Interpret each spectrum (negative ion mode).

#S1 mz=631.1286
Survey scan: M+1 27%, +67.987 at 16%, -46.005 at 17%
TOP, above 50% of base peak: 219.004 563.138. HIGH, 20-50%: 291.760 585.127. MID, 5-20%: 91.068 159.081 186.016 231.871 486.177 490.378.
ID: The ion is C27H28NaO16-. This ion alone may not settle the call. Eluted at 5.3 min. CE 40.
Peak formulas, by exact mass: 563.138 C26H27O14- (CHNaO2 lost); 186.016 C7H6O6-•; 159.081 C11H11O-

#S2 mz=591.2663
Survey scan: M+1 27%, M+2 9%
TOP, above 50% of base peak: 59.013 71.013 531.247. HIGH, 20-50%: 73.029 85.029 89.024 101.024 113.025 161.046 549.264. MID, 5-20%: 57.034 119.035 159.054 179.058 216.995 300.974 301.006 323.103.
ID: The ion is C27H43O14-. Eluted at 5.3 min. CE 40.
Peak formulas, by exact mass: 119.035 C4H7O4-; 101.024 C4H5O3-; 89.024 C3H5O3-; 85.029 C4H5O2-; 73.029 C3H5O2-; 71.013 C3H3O2-; 59.013 C2H3O2-; 57.034 C3H5O-

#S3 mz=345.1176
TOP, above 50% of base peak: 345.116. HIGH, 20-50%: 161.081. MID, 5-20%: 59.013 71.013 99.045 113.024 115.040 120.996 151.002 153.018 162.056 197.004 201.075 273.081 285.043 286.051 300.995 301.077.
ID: The ion is C13H22NaO9-. This ion alone may not settle the call. Eluted at 5.3 min. CE 40.
Peak formulas, by exact mass: 345.116 C13H22NaO9- (precursor); 201.075 C9H13O5-; 161.081 C7H13O4-; 153.018 C7H5O4-; 113.024 C5H5O3-; 99.045 C5H7O2-; 71.013 C3H3O2-; 59.013 C2H3O2-

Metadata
Organism: Triticum aestivum
Mass spectrometer: Thermo Q Exactive HF-X Orbitrap
Preparation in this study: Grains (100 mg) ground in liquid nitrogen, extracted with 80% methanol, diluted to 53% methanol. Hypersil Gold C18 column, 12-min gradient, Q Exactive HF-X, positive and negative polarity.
Method: negative polarity, C18
Extract: 80% methanol
Material: grain
Strain: Zhengmai 7698
Run details: cultivar: ZM7698
Project: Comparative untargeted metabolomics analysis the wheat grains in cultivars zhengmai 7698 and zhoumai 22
